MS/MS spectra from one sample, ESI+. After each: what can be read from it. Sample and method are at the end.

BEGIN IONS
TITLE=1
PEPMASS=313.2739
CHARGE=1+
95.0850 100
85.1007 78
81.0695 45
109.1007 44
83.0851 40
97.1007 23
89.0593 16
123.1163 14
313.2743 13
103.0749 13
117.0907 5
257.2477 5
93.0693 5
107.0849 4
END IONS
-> The ion is C19H37O3+. Confidence 1.00. Observed at 15.3 min.
Peak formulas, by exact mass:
- 81.0695 C6H9+
- 83.0851 C6H11+
- 85.1007 C6H13+
- 93.0693 C7H9+
- 95.0850 C7H11+
- 97.1007 C7H13+
- 103.0749 C5H11O2+
- 109.1007 C8H13+
- 117.0907 C6H13O2+ (loss of C13H24O)
- 123.1163 C9H15+ (loss of C10H22O3)
- 313.2743 C19H37O3+ (precursor)

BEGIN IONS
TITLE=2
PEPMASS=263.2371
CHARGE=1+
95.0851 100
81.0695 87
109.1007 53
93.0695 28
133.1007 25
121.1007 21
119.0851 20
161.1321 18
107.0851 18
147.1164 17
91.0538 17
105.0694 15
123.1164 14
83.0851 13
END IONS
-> The ion is C18H31O+. Confidence 1.00. Observed at 14.5 min.
Peak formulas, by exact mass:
- 81.0695 C6H9+ (loss of C12H22O)
- 83.0851 C6H11+ (loss of C12H20O)
- 91.0538 C7H7+ (loss of C11H24O)
- 93.0695 C7H9+ (loss of C11H22O)
- 95.0851 C7H11+ (loss of C11H20O)
- 105.0694 C8H9+ (loss of C10H22O)
- 107.0851 C8H11+ (loss of C10H20O)
- 109.1007 C8H13+ (loss of C10H18O)
- 119.0851 C9H11+ (loss of C9H20O)
- 121.1007 C9H13+ (loss of C9H18O)
- 123.1164 C9H15+ (loss of C9H16O)
- 133.1007 C10H13+ (loss of C8H18O)
- 147.1164 C11H15+ (loss of C7H16O)
- 161.1321 C12H17+ (loss of C6H14O)

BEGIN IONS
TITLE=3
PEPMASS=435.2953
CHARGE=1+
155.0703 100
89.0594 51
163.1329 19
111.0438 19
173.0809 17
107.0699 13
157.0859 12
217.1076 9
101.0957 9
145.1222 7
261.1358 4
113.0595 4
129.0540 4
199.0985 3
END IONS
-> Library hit: Bis[2-(2-butoxyethoxy)ethyl] hexandioate; C22H42O8; [M+H]+; CCCCOCCOCCOC(=O)CCCCC(=O)OCCOCCOCCCC. Stereochemistry is not determined. Observed at 15.8 min.
Peak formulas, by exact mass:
- 89.0594 C4H9O2+
- 101.0957 C6H13O+
- 107.0699 C4H11O3+
- 111.0438 C6H7O2+
- 113.0595 C6H9O2+
- 129.0540 C6H9O3+
- 145.1222 C8H17O2+
- 155.0703 C8H11O3+
- 157.0859 C8H13O3+
- 163.1329 C8H19O3+
- 173.0809 C8H13O4+

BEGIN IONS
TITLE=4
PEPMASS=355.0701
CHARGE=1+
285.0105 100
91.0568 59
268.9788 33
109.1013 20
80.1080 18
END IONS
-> Unknown. Observed at 15.4 min.

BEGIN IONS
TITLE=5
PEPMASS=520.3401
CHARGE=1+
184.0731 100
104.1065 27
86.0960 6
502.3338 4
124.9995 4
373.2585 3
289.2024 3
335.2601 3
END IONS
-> Lipid: LPC 18:2 (C26H50NO7P, [M+H]+). Observed at 15.4 min.
Peak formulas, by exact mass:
- 86.0960 C5H12N+
- 104.1065 C5H14NO+
- 184.0731 C5H15NO4P+

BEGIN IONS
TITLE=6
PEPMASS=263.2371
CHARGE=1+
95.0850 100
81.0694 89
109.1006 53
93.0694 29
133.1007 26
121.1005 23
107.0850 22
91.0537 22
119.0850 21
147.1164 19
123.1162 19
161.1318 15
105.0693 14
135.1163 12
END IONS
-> The ion is C18H31O+. Confidence 1.00. Observed at 15.6 min.
Peak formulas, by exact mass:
- 81.0694 C6H9+ (loss of C12H22O)
- 91.0537 C7H7+ (loss of C11H24O)
- 93.0694 C7H9+ (loss of C11H22O)
- 95.0850 C7H11+ (loss of C11H20O)
- 105.0693 C8H9+ (loss of C10H22O)
- 107.0850 C8H11+ (loss of C10H20O)
- 109.1006 C8H13+ (loss of C10H18O)
- 119.0850 C9H11+ (loss of C9H20O)
- 121.1005 C9H13+ (loss of C9H18O)
- 123.1162 C9H15+ (loss of C9H16O)
- 133.1007 C10H13+ (loss of C8H18O)
- 135.1163 C10H15+ (loss of C8H16O)
- 147.1164 C11H15+ (loss of C7H16O)
- 161.1318 C12H17+ (loss of C6H14O)

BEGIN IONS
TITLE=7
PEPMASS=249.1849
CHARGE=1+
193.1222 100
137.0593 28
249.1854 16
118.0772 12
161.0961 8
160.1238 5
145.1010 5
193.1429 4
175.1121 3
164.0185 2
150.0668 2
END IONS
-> The ion is C16H25O2+. Confidence 1.00. Observed at 15.8 min.
Peak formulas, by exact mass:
- 118.0772 C9H10+•
- 137.0593 C8H9O2+ (loss of C8H16)
- 145.1010 C11H13+ (loss of C5H12O2)
- 161.0961 C11H13O+ (loss of C5H12O)
- 193.1222 C12H17O2+ (loss of C4H8)
- 249.1854 C16H25O2+ (precursor)

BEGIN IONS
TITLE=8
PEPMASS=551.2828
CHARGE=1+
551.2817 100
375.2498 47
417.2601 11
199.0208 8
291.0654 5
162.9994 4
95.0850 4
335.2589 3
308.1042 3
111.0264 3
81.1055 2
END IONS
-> Likely formula C27H44O10 ([M+Na]+, ion C27H44NaO10+). Confidence 0.96. Observed at 14.9 min.
Peak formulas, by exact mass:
- 95.0850 C7H11+
- 162.9994 C6H4NaO4+
- 199.0208 C6H8NaO6+
- 375.2498 C21H36NaO4+ (loss of C6H8O6)
- 417.2601 C23H38NaO5+ (loss of C4H6O5)
- 551.2817 C27H44NaO10+ (precursor)

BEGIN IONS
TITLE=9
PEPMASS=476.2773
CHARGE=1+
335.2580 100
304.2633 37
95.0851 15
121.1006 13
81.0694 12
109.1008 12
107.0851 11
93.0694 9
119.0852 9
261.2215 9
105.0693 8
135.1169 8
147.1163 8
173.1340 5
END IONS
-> lysophosphatidylethanolamine; LPE 18:3; C23H42NO7P; [M+H]+. Observed at 14.2 min.
Peak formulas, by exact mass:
- 81.0694 C6H9+
- 93.0694 C7H9+
- 95.0851 C7H11+
- 105.0693 C8H9+
- 107.0851 C8H11+
- 109.1008 C8H13+
- 119.0852 C9H11+
- 121.1006 C9H13+
- 135.1169 C10H15+
- 147.1163 C11H15+
- 304.2633 C20H34NO+ (loss of C3H9O6P)

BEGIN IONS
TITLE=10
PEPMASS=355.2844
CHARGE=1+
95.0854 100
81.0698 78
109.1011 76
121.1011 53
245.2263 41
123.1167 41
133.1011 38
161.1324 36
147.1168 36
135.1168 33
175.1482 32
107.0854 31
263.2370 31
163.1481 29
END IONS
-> The ion is C21H39O4+. Confidence 1.00. Observed at 14.8 min.
Peak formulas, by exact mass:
- 81.0698 C6H9+
- 95.0854 C7H11+
- 107.0854 C8H11+
- 109.1011 C8H13+
- 121.1011 C9H13+
- 123.1167 C9H15+
- 133.1011 C10H13+
- 135.1168 C10H15+
- 147.1168 C11H15+
- 161.1324 C12H17+ (loss of C9H22O4)
- 163.1481 C12H19+ (loss of C9H20O4)
- 175.1482 C13H19+ (loss of C8H20O4)
- 245.2263 C18H29+ (loss of C3H10O4)
- 263.2370 C18H31O+ (loss of C3H8O3)

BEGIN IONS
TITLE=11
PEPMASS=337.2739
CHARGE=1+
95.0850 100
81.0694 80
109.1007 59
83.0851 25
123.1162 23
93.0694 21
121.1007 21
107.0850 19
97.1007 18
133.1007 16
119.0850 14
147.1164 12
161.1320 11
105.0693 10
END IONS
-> The ion is C21H37O3+. Confidence 1.00. Observed at 14.5 min.
Peak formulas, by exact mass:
- 81.0694 C6H9+
- 83.0851 C6H11+
- 93.0694 C7H9+
- 95.0850 C7H11+
- 97.1007 C7H13+
- 105.0693 C8H9+
- 107.0850 C8H11+
- 109.1007 C8H13+
- 119.0850 C9H11+
- 121.1007 C9H13+
- 123.1162 C9H15+
- 133.1007 C10H13+
- 147.1164 C11H15+ (loss of C10H22O3)
- 161.1320 C12H17+ (loss of C9H20O3)

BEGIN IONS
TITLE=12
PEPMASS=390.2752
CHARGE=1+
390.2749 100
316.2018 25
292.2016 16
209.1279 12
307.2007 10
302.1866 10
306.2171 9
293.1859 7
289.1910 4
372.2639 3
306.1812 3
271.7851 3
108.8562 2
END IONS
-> The ion is C22H36N3O3+. Confidence 1.00. Observed at 14.7 min.
Peak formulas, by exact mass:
- 209.1279 C11H17N2O2+ (loss of C11H19NO)
- 289.1910 C17H25N2O2+ (loss of C5H11NO)
- 292.2016 C16H26N3O2+ (loss of C6H10O)
- 293.1859 C16H25N2O3+ (loss of C6H11N)
- 302.1866 C19H26O3+•
- 306.1812 C16H24N3O3+ (loss of C6H12)
- 306.2171 C17H28N3O2+ (loss of C5H8O)
- 307.2007 C17H27N2O3+ (loss of C5H9N)
- 316.2018 C18H26N3O2+ (loss of C4H10O)
- 372.2639 C22H34N3O2+ (loss of H2O)
- 390.2749 C22H36N3O3+ (precursor)

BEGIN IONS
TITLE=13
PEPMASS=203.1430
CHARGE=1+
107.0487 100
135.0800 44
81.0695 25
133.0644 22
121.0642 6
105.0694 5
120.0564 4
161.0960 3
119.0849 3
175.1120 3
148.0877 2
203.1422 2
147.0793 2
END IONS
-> The ion is C14H19O+. Confidence 1.00. Observed at 14.9 min.
Peak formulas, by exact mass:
- 81.0695 C6H9+ (loss of C8H10O)
- 105.0694 C8H9+ (loss of C6H10O)
- 107.0487 C7H7O+ (loss of C7H12)
- 121.0642 C8H9O+ (loss of C6H10)
- 133.0644 C9H9O+ (loss of C5H10)
- 135.0800 C9H11O+ (loss of C5H8)
- 203.1422 C14H19O+ (precursor)

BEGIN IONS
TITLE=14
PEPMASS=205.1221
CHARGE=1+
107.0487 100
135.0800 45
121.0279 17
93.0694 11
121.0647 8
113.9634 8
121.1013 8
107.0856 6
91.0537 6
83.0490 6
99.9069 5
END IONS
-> The ion is C13H17O2+. Confidence 0.90. Observed at 15.2 min.
Peak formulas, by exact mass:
- 83.0490 C5H7O+ (loss of C8H10O)
- 91.0537 C7H7+ (loss of C6H10O2)
- 93.0694 C7H9+ (loss of C6H8O2)
- 107.0487 C7H7O+ (loss of C6H10O)
- 107.0856 C8H11+ (loss of C5H6O2)
- 121.0279 C7H5O2+ (loss of C6H12)
- 121.0647 C8H9O+ (loss of C5H8O)
- 121.1013 C9H13+ (loss of C4H4O2)
- 135.0800 C9H11O+ (loss of C4H6O)

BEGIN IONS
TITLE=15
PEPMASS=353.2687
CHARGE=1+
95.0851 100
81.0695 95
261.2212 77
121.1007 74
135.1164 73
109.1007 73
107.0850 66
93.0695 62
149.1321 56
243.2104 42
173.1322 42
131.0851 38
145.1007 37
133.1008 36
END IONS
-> The ion is C21H37O4+. Likely class: Fatty Acyls. May be an in-source fragment. Confidence 1.00. Observed at 15.0 min.
Peak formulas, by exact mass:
- 81.0695 C6H9+
- 93.0695 C7H9+
- 95.0851 C7H11+
- 107.0850 C8H11+
- 109.1007 C8H13+
- 121.1007 C9H13+
- 131.0851 C10H11+
- 133.1008 C10H13+
- 135.1164 C10H15+
- 145.1007 C11H13+
- 149.1321 C11H17+
- 173.1322 C13H17+ (loss of C8H20O4)
- 243.2104 C18H27+ (loss of C3H10O4)
- 261.2212 C18H29O+ (loss of C3H8O3)

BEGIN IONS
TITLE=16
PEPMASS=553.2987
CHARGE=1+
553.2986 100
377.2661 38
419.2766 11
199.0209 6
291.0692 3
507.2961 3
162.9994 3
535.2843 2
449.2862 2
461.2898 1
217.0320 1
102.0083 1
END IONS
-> Likely formula C27H46O10 ([M+Na]+, ion C27H46NaO10+). Confidence 0.98. Observed at 15.7 min.
Ranked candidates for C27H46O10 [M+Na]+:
- CCCCCC=CCC=CCCCCCCCC(=O)OCC(O)COC1OC(C(=O)O)C(O)C(O)C1O, p=20%
- other, p=80%
Peak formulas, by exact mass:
- 162.9994 C6H4NaO4+
- 199.0209 C6H8NaO6+
- 291.0692 C11H15O9+
- 377.2661 C21H38NaO4+ (loss of C6H8O6)
- 449.2862 C24H42NaO6+ (loss of C3H4O4)
- 553.2986 C27H46NaO10+ (precursor)

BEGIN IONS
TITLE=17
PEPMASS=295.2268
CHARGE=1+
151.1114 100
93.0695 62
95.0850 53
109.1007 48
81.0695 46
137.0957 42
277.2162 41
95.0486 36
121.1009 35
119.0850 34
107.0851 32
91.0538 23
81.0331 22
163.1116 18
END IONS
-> The ion is C18H31O3+. Confidence 1.00. Observed at 14.3 min.
Peak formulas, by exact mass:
- 81.0331 C5H5O+
- 81.0695 C6H9+
- 91.0538 C7H7+
- 93.0695 C7H9+
- 95.0486 C6H7O+
- 95.0850 C7H11+
- 107.0851 C8H11+ (loss of C10H20O3)
- 109.1007 C8H13+ (loss of C10H18O3)
- 119.0850 C9H11+ (loss of C9H20O3)
- 121.1009 C9H13+ (loss of C9H18O3)
- 137.0957 C9H13O+ (loss of C9H18O2)
- 151.1114 C10H15O+ (loss of C8H16O2)
- 163.1116 C11H15O+ (loss of C7H16O2)
- 277.2162 C18H29O2+ (loss of H2O)

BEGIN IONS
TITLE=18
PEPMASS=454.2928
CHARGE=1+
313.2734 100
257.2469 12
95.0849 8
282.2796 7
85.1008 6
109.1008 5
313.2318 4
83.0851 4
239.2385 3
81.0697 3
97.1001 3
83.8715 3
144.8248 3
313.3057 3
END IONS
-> Lipid: LPE 16:0 (C21H44NO7P, [M+H]+). Observed at 15.2 min.
Peak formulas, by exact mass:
- 85.1008 C6H13+
- 95.0849 C7H11+
- 109.1008 C8H13+
- 257.2469 C16H33O2+ (loss of C5H12NO5P)
- 313.2734 C19H37O3+ (loss of C2H8NO4P)

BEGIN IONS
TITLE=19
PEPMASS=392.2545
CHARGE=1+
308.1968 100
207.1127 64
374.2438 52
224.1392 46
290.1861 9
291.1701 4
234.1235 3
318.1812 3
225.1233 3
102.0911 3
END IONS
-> Likely formula C21H33N3O4 ([M+H]+, ion C21H34N3O4+). Confidence 0.96. Observed at 15.2 min.
Ranked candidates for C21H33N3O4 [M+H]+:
- CC(C)(C)C(=O)Nc1cc(NC(=O)C(C)(C)C)c(O)c(NC(=O)C(C)(C)C)c1 (in silico), p=4%
- CC(C)CC(=O)Nc1cc(NC(=O)CC(C)C)c(O)c(NC(=O)CC(C)C)c1 (in silico), p=4%
- CCCCC(=O)Nc1cc(NC(=O)CCCC)c(O)c(NC(=O)CCCC)c1 (in silico), p=3%
- other, p=89%
Peak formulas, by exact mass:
- 207.1127 C11H15N2O2+ (loss of C10H19NO2)
- 224.1392 C11H18N3O2+ (loss of C10H16O2)
- 290.1861 C16H24N3O2+ (loss of C5H10O2)

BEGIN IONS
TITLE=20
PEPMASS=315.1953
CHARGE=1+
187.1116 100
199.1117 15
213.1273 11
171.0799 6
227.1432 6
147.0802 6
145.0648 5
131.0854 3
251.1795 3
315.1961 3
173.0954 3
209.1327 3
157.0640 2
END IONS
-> 1,4a-dimethyl-9-oxo-7-propan-2-yl-3,4,10,10a-tetrahydro-2H-phenanthrene-1-carboxylic acid, C20H26O3, [M+H]+, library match (level 2). SMILES CC(C)c1ccc2c(c1)C(=O)CC1C(C)(C(=O)O)CCCC21C. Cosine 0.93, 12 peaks. Observed at 15.4 min.
Peak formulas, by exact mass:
- 131.0854 C10H11+ (loss of C10H16O3)
- 145.0648 C10H9O+ (loss of C10H18O2)
- 147.0802 C10H11O+ (loss of C10H16O2)
- 171.0799 C12H11O+ (loss of C8H16O2)
- 173.0954 C12H13O+ (loss of C8H14O2)
- 187.1116 C13H15O+ (loss of C7H12O2)
- 199.1117 C14H15O+ (loss of C6H12O2)
- 209.1327 C16H17+ (loss of C4H10O3)
- 213.1273 C15H17O+ (loss of C5H10O2)
- 227.1432 C16H19O+ (loss of C4H8O2)
- 251.1795 C19H23+ (loss of CH2O2 + H2O)
- 315.1961 C20H27O3+ (precursor)

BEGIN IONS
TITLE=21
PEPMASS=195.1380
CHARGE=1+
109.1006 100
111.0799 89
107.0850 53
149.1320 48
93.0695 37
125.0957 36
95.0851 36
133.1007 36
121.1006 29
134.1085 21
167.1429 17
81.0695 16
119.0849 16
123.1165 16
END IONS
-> Likely formula C12H18O2 ([M+H]+, ion C12H19O2+). Confidence 0.85. Observed at 14.5 min.
Peak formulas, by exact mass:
- 81.0695 C6H9+ (loss of C6H10O2)
- 93.0695 C7H9+ (loss of C5H10O2)
- 95.0851 C7H11+ (loss of C5H8O2)
- 107.0850 C8H11+ (loss of C4H8O2)
- 109.1006 C8H13+ (loss of C4H6O2)
- 111.0799 C7H11O+ (loss of C5H8O)
- 119.0849 C9H11+ (loss of C3H8O2)
- 121.1006 C9H13+ (loss of C3H6O2)
- 123.1165 C9H15+ (loss of C3H4O2)
- 125.0957 C8H13O+ (loss of C4H6O)
- 133.1007 C10H13+ (loss of C2H6O2)
- 134.1085 C10H14+•
- 149.1320 C11H17+ (loss of CH2O2)
- 167.1429 C11H19O+ (loss of CO)

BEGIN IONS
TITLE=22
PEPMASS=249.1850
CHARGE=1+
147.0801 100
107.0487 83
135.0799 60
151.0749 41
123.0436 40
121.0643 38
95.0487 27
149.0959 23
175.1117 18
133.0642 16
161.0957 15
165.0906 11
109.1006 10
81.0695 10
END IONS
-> Likely formula C16H24O2 ([M+H]+, ion C16H25O2+). Likely class: Organooxygen compounds. Confidence 0.92. Observed at 14.5 min.
Peak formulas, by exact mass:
- 81.0695 C6H9+ (loss of C10H16O2)
- 95.0487 C6H7O+ (loss of C10H18O)
- 107.0487 C7H7O+ (loss of C9H18O)
- 109.1006 C8H13+ (loss of C8H12O2)
- 121.0643 C8H9O+ (loss of C8H16O)
- 123.0436 C7H7O2+ (loss of C9H18)
- 133.0642 C9H9O+ (loss of C7H16O)
- 135.0799 C9H11O+ (loss of C7H14O)
- 147.0801 C10H11O+ (loss of C6H14O)
- 149.0959 C10H13O+ (loss of C6H12O)
- 151.0749 C9H11O2+ (loss of C7H14)
- 161.0957 C11H13O+ (loss of C5H12O)
- 165.0906 C10H13O2+ (loss of C6H12)
- 175.1117 C12H15O+ (loss of C4H10O)

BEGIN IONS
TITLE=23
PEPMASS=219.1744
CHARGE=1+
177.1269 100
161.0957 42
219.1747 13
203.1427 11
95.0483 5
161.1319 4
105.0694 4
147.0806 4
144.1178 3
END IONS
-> The ion is C15H23O+. Confidence 1.00. Observed at 15.5 min.
Peak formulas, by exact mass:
- 95.0483 C6H7O+ (loss of C9H16)
- 105.0694 C8H9+ (loss of C7H14O)
- 161.0957 C11H13O+ (loss of C4H10)
- 161.1319 C12H17+ (loss of C3H6O)
- 177.1269 C12H17O+ (loss of C3H6)
- 203.1427 C14H19O+ (loss of CH4)
- 219.1747 C15H23O+ (precursor)

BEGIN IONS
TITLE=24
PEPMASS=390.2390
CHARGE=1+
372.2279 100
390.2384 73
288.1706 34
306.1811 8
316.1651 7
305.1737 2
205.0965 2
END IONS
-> Likely formula C21H31N3O4 ([M+H]+, ion C21H32N3O4+). Confidence 0.95. Observed at 15.6 min.
Ranked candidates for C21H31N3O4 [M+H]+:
- CC(C)(C)C(=O)Nc1cc(NC(=O)C(C)(C)C)c2c(c1O)C(C)(C)CC(=O)N2 (in silico), p=10%
- other, p=90%
Peak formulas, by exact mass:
- 288.1706 C16H22N3O2+ (loss of C5H10O2)
- 306.1811 C16H24N3O3+ (loss of C5H8O)
- 316.1651 C17H22N3O3+ (loss of C4H10O)
- 372.2279 C21H30N3O3+ (loss of H2O)
- 390.2384 C21H32N3O4+ (precursor)

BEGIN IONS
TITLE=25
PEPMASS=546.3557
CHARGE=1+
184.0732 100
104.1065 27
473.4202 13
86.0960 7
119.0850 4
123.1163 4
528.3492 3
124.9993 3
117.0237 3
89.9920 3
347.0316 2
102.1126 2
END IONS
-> Lipid: LPC 20:3 (C28H52NO7P, [M+H]+). Observed at 15.8 min.
Peak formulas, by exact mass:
- 86.0960 C5H12N+
- 104.1065 C5H14NO+
- 119.0850 C9H11+
- 123.1163 C9H15+
- 184.0732 C5H15NO4P+

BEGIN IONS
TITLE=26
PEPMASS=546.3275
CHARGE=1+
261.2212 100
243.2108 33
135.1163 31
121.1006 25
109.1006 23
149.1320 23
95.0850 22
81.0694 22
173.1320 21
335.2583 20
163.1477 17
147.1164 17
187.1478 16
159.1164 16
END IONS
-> Likely formula C27H44O10 ([M+NH4]+, ion C27H48NO10+). Confidence 0.96. Observed at 15.0 min.
Peak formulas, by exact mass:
- 81.0694 C6H9+
- 95.0850 C7H11+
- 109.1006 C8H13+
- 121.1006 C9H13+
- 135.1163 C10H15+
- 147.1164 C11H15+
- 149.1320 C11H17+
- 159.1164 C12H15+
- 163.1477 C12H19+
- 173.1320 C13H17+
- 187.1478 C14H19+
- 243.2108 C18H27+
- 261.2212 C18H29O+

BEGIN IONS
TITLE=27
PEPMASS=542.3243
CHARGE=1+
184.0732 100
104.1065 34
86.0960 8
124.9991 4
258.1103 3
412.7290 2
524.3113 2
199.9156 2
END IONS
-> Lipid: LPC 20:5 (C28H48NO7P, [M+H]+). Double-bond position and branching are not determined. Observed at 14.3 min.
Peak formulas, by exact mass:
- 86.0960 C5H12N+
- 104.1065 C5H14NO+
- 184.0732 C5H15NO4P+

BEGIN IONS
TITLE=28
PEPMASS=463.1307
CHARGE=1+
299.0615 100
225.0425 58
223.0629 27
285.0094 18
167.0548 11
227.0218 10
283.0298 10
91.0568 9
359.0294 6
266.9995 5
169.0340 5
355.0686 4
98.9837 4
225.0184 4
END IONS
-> The ion is C23H22F3N2O3S+. Confidence 0.92. Observed at 15.1 min.
Peak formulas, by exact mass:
- 91.0568 C4H11S+
- 225.0184 C8H8F3O2S+
- 299.0615 C16H9F2N2O2+ (loss of C7H13FOS)
- 355.0686 C19H10F3N2O2+ (loss of C4H12OS)
- 359.0294 C17H9F2N2O3S+ (loss of C6H13F)

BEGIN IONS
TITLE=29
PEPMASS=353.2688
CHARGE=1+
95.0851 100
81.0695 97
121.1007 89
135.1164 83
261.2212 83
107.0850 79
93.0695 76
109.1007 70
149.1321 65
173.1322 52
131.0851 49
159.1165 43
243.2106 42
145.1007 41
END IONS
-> Lipid MG 18:3 (C21H36O4, [M+H]+); chains and positions are not fixed. Confidence 0.92. Observed at 14.0 min.
Peak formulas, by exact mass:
- 81.0695 C6H9+
- 93.0695 C7H9+
- 95.0851 C7H11+
- 107.0850 C8H11+
- 109.1007 C8H13+
- 121.1007 C9H13+
- 131.0851 C10H11+
- 135.1164 C10H15+
- 145.1007 C11H13+
- 149.1321 C11H17+
- 159.1165 C12H15+ (loss of C9H22O4)
- 173.1322 C13H17+ (loss of C8H20O4)
- 243.2106 C18H27+ (loss of C3H10O4)
- 261.2212 C18H29O+ (loss of C3H8O3)

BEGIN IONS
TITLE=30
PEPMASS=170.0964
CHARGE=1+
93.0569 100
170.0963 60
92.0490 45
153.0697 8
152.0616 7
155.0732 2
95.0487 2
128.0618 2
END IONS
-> The ion is C12H12N+. Confidence 1.00. Observed at 15.0 min.
Peak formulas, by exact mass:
- 92.0490 C6H6N+ (loss of C6H6)
- 93.0569 C6H7N+•
- 153.0697 C12H9+ (loss of NH3)
- 170.0963 C12H12N+ (precursor)

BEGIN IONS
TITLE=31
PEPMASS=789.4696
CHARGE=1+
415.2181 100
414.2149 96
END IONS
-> Unassigned. Observed at 14.3 min.

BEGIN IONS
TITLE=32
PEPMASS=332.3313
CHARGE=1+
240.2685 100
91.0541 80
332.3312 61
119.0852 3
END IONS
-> [M]+ of C23H42N: Benzyl-dimethyl-tetradecylammonium, CCCCCCCCCCCCCC[N+](C)(C)Cc1ccccc1, or an isomer much like it. Likely class: Benzene and substituted derivatives. Confidence 0.98. Observed at 14.6 min.
Ranked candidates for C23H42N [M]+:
- Benzyl-dimethyl-tetradecylammonium, CCCCCCCCCCCCCC[N+](C)(C)Cc1ccccc1, p=98%
- other, p=2%
Peak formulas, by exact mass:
- 91.0541 C7H7+
- 240.2685 C16H34N+ (loss of C7H8)
- 332.3312 C23H42N+ (precursor)

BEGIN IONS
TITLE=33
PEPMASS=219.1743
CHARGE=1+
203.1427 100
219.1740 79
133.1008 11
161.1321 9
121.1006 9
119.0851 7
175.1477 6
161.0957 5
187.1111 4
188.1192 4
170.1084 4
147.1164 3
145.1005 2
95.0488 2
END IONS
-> The ion is C15H23O+. Confidence 1.00. Observed at 14.7 min.
Peak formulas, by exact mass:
- 119.0851 C9H11+ (loss of C6H12O)
- 121.1006 C9H13+ (loss of C6H10O)
- 133.1008 C10H13+ (loss of C5H10O)
- 161.0957 C11H13O+ (loss of C4H10)
- 161.1321 C12H17+ (loss of C3H6O)
- 175.1477 C13H19+ (loss of C2H4O)
- 203.1427 C14H19O+ (loss of CH4)
- 219.1740 C15H23O+ (precursor)

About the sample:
MS platform: Orbitrap Fusion
Preparation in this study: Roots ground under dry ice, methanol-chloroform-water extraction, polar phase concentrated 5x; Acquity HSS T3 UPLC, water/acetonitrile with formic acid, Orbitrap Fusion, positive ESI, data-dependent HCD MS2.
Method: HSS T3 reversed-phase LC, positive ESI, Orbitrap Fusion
Run type: pooled QC
Study: Sorghum Root Metabolomics
